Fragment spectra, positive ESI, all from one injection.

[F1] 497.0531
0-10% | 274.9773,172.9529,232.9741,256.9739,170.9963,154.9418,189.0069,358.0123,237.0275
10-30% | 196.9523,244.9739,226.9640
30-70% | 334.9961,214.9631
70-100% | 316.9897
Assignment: Unassigned. tR 0.3 min.

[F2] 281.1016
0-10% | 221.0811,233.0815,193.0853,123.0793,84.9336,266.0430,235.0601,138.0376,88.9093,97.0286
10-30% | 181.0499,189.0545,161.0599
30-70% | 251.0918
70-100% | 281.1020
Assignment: Best ion formula, uncertain: C14H17O6+. Another ion of the same compound would help confirm this. Confidence 0.85. tR 0.5 min.
Peak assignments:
97.0286 C5H5O2+
161.0599 C10H9O2+
181.0499 C9H9O4+
189.0545 C11H9O3+ loss of C3H8O3
193.0853 C11H13O3+ loss of C3H4O3
221.0811 C12H13O4+ loss of C2H4O2
233.0815 C13H13O4+ loss of CH4O2
235.0601 C12H11O5+ loss of C2H6O
251.0918 C13H15O5+ loss of CH2O
281.1020 C14H17O6+ (precursor)

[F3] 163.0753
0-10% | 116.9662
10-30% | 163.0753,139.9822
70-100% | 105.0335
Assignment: The ion is C10H11O2+. Confidence 1.00. tR 0.1 min.
Peak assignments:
105.0335 C7H5O+ loss of C3H6O
163.0753 C10H11O2+ (precursor)
Structure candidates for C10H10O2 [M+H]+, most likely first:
Allyl benzoate, C=CCOC(=O)c1ccccc1 0.40
Benzoylacetone, CC(=O)CC(=O)c1ccccc1 0.17
other 0.43

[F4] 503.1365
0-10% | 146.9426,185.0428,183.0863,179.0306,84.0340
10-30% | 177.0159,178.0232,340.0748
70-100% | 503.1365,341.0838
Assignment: C19H28NaO14+; most likely C19H28O14 as [M+Na]+. No structure assigned. Confidence 0.98. tR 0.4 min.
Peak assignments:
177.0159 C7H6NaO4+
178.0232 C7H7NaO4+•
179.0306 C7H8NaO4+
183.0863 C6H15O6+
185.0428 C6H10NaO5+
341.0838 C13H18NaO9+
503.1365 C19H28NaO14+ (precursor)
Structure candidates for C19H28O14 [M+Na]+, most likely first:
COc1cc(O)cc(OC2OC(CO)C(O)C(O)C2O)c1OC1OC(CO)C(O)C(O)C1O (in silico) 0.11
COc1c(OC2OC(CO)C(O)C(O)C2O)ccc(OC2OC(CO)C(O)C(O)C2O)c1O (in silico) 0.04
COc1cc(OC2OC(CO)C(O)C(O)C2O)cc(O)c1OC1OC(CO)C(O)C(O)C1O (in silico) 0.04
other 0.81

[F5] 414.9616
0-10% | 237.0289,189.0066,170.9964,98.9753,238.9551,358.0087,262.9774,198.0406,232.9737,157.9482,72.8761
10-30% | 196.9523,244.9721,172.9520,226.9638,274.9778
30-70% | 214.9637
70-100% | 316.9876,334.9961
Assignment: No confident match or formula. tR 0.4 min.

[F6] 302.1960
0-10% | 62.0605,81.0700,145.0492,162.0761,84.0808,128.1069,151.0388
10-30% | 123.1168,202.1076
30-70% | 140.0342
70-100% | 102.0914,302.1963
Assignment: The ion is C15H28NO5+. Confidence 0.99. tR 0.5 min.
Peak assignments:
62.0605 C2H8NO+
81.0700 C6H9+
84.0808 C5H10N+
102.0914 C5H12NO+
123.1168 C9H15+
128.1069 C7H14NO+
140.0342 C6H6NO3+
145.0492 C6H9O4+
162.0761 C6H12NO4+
202.1076 C9H16NO4+
302.1963 C15H28NO5+ (precursor)
Structure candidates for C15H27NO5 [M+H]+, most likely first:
CC1(C)CC(O)CC(C)(C)N1CCOC(=O)CCC(=O)O 0.17
CC1(C)CC(OC(=O)CCC(=O)O)CC(C)(C)N1CCO 0.05
other 0.78

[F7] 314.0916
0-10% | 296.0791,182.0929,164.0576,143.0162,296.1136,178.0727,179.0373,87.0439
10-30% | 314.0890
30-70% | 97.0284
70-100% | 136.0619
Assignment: Tentative: 5'-Deoxy-5'-(methylsulfinyl)adenosine (C11H15N5O4S, [M+H]+), CS(=O)CC1OC(n2cnc3c(N)ncnc32)C(O)C1O, or a close isomer. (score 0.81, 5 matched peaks). tR 0.4 min.
Peak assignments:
97.0284 C5H5O2+
136.0619 C5H6N5+
143.0162 C6H7O2S+
178.0727 C7H8N5O+
314.0890 C11H16N5O4S+ (precursor)

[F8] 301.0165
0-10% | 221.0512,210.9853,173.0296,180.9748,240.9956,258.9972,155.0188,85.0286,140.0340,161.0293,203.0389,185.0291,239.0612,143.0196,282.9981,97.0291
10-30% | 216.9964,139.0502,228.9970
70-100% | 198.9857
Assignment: No annotation. tR 0.4 min.

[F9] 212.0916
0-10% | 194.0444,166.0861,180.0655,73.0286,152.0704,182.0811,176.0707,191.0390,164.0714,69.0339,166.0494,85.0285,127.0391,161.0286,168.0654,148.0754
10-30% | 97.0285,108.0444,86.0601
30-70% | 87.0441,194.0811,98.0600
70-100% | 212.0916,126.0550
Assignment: The ion is C10H14NO4+. Confidence 1.00. tR 0.4 min.
Peak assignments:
69.0339 C4H5O+
73.0286 C3H5O2+
86.0601 C4H8NO+
87.0441 C4H7O2+
97.0285 C5H5O2+
98.0600 C5H8NO+
108.0444 C6H6NO+
126.0550 C6H8NO2+ loss of C4H6O2
152.0704 C8H10NO2+ loss of C2H4O2
164.0714 C9H10NO2+ loss of CH4O2
166.0494 C8H8NO3+ loss of C2H6O
166.0861 C9H12NO2+ loss of CH2O2
176.0707 C10H10NO2+ loss of 2 H2O
180.0655 C9H10NO3+ loss of CH4O
182.0811 C9H12NO3+ loss of CH2O
194.0811 C10H12NO3+ loss of H2O
212.0916 C10H14NO4+ (precursor)

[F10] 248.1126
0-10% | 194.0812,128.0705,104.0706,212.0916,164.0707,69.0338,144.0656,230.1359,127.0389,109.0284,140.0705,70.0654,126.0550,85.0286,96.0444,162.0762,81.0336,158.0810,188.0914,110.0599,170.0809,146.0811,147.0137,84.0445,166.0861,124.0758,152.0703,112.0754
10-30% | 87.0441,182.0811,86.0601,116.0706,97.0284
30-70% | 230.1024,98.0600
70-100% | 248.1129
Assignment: The ion is C10H18NO6+. Confidence 1.00. tR 0.3 min.
Peak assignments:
69.0338 C4H5O+
70.0654 C4H8N+
81.0336 C5H5O+
84.0445 C4H6NO+
85.0286 C4H5O2+
86.0601 C4H8NO+
87.0441 C4H7O2+
96.0444 C5H6NO+
97.0284 C5H5O2+
98.0600 C5H8NO+
104.0706 C4H10NO2+
109.0284 C6H5O2+
110.0599 C6H8NO+
116.0706 C5H10NO2+
124.0758 C7H10NO+
126.0550 C6H8NO2+
127.0389 C6H7O3+
128.0705 C6H10NO2+
140.0705 C7H10NO2+
144.0656 C6H10NO3+
146.0811 C6H12NO3+
152.0703 C8H10NO2+ loss of C2H8O4
158.0810 C7H12NO3+ loss of C3H6O3
162.0762 C6H12NO4+ loss of C4H6O2
164.0707 C9H10NO2+ loss of CH8O4
166.0861 C9H12NO2+ loss of CH6O4
170.0809 C8H12NO3+ loss of C2H6O3
182.0811 C9H12NO3+ loss of CH6O3
188.0914 C8H14NO4+ loss of C2H4O2
194.0812 C10H12NO3+ loss of 3 H2O
212.0916 C10H14NO4+ loss of 2 H2O
230.1024 C10H16NO5+ loss of H2O
248.1129 C10H18NO6+ (precursor)

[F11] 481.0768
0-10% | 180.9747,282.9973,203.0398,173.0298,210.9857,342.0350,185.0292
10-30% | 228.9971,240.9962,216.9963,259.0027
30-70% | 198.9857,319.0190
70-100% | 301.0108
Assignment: No confident match or formula. tR 0.3 min.

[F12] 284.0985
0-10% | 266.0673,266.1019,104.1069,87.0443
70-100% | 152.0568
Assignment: C10H14N5O5+; most likely C10H13N5O5 as [M+H]+. No structure assigned. Confidence 0.93. tR 0.4 min.
Peak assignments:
87.0443 C4H7O2+
152.0568 C5H6N5O+
Structure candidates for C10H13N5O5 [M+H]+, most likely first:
Crotonoside, Nc1nc(O)nc2c1ncn2C1OC(CO)C(O)C1O 0.10
Guanosine, Nc1nc2c(ncn2C2OC(CO)C(O)C2O)c(=O)[nH]1 0.05
other 0.85

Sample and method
Species: Homo sapiens
MS platform: Q Exactive
Sample metadata: clinical group: Staphylococcus aureus device infection; time: day 6; treatment: bacteriophage therapy with antibiotics; extract: ethanol-water (1:1); material: nasal cavity swab; method: C18 reverse phase, positive ESI, Q Exactive
Data set: Bacteriophage
Repository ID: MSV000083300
